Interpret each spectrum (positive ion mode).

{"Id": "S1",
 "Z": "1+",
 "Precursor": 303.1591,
 "data": {"81.072": 11,"93.071": 8,"95.087": 8,"107.087": 11,"109.066": 8,"119.087": 9,"121.066": 12,"121.103": 8,"133.101": [9, "C10H13+"],"135.081": [11, "C9H11O+"],"147.081": [10, "C10H11O+"],"149.060": [21, "C9H9O2+"],"151.039": [11, "C8H7O3+"],"151.076": [15, "C9H11O2+"],"153.091": [10, "C9H13O2+"],"157.101": [9, "C12H13+"],"159.080": [13, "C11H11O+"],"159.117": [10, "C12H15+"],"161.096": [8, "C11H13O+"],"163.076": [8, "C10H11O2+"],"173.096": [11, "C12H13O+"],"177.091": [11, "C11H13O2+"],"187.075": [29, "C12H11O2+"],"197.133": [8, "C15H17+"],"201.091": [9, "C13H13O2+"],"201.127": [8, "C14H17O+"],"205.086": [14, "C12H13O3+"],"217.086": [10, "C13H13O3+"],"225.128": [16, "C16H17O+"],"243.138": [27, "C16H19O2+"],"247.097": [66, "C14H15O4+"],"257.153": [14, "C17H21O2+"],"267.139": [22, "C18H19O2+"],"285.149": [100, "C18H21O3+"],"285.184": 15,"303.159": [76, "precursor"]}}
Result: Composition C18H23O4+; not identified further. (p = 1.00). Retention 7.7 min.

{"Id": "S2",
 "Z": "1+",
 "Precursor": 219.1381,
 "data": {"79.055": [8, "C6H7+"],"81.070": [9, "C6H9+"],"85.065": [9, "C5H9O+"],"91.054": [15, "C7H7+"],"93.070": [12, "C7H9+"],"95.049": [8, "C6H7O+"],"95.086": [9, "C7H11+"],"105.070": [17, "C8H9+"],"107.086": [19, "C8H11+"],"109.065": [7, "C7H9O+"],"111.044": [7, "C6H7O2+"],"117.070": [11, "C9H9+"],"119.085": [13, "C9H11+"],"121.065": [7, "C8H9O+"],"121.101": [10, "C9H13+"],"125.060": [7, "C7H9O2+"],"131.086": [25, "C10H11+"],"133.101": [8, "C10H13+"],"135.080": [26, "C9H11O+"],"145.101": [25, "C11H13+"],"149.096": [15, "C10H13O+"],"157.101": [8, "C12H13+"],"159.081": [19, "C11H11O+"],"159.117": [28, "C12H15+"],"161.096": [9, "C11H13O+"],"163.075": [33, "C10H11O2+"],"173.096": [20, "C12H13O+"],"173.133": [26, "C13H17+"],"177.055": 26,"177.091": [61, "C11H13O2+"],"177.126": 6,"191.107": [9, "C12H15O2+"],"191.143": [11, "C13H19O+"],"201.091": 39,"201.127": [18, "C14H17O+"],"219.138": [100, "precursor"]}}
Result: Composition C14H19O2+; not identified further. (p = 1.00). Retention 7.7 min.

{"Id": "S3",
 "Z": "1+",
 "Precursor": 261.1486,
 "data": {"79.054": [11, "C6H7+"],"81.070": [16, "C6H9+"],"91.054": [12, "C7H7+"],"93.070": [13, "C7H9+"],"95.086": [18, "C7H11+"],"105.070": [17, "C8H9+"],"107.086": [22, "C8H11+"],"119.086": [19, "C9H11+"],"131.086": [21, "C10H11+"],"133.101": [17, "C10H13+"],"135.081": [13, "C9H11O+"],"143.086": [11, "C11H11+"],"145.101": [24, "C11H13+"],"149.096": [13, "C10H13O+"],"157.101": [13, "C12H13+"],"159.081": [21, "C11H11O+"],"159.117": [21, "C12H15+"],"161.096": [12, "C11H13O+"],"163.075": [16, "C10H11O2+"],"173.096": [17, "C12H13O+"],"173.133": [17, "C13H17+"],"177.091": [25, "C11H13O2+"],"183.117": [12, "C14H15+"],"187.112": [13, "C13H15O+"],"187.148": [13, "C14H19+"],"197.133": [16, "C15H17+"],"201.091": [16, "C13H13O2+"],"201.128": [24, "C14H17O+"],"205.086": [14, "C12H13O3+"],"215.107": [15, "C14H15O2+"],"215.143": [27, "C15H19O+"],"219.138": [100, "C14H19O2+"],"225.128": [13, "C16H17O+"],"243.101": 21,"243.138": [43, "C16H19O2+"],"261.149": [83, "precursor"]}}
Result: Composition C16H21O3+; not identified further. (p = 1.00). Retention 7.7 min.

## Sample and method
Source given for the study: environmental samples
Mass spectrometer: Q Exactive
Study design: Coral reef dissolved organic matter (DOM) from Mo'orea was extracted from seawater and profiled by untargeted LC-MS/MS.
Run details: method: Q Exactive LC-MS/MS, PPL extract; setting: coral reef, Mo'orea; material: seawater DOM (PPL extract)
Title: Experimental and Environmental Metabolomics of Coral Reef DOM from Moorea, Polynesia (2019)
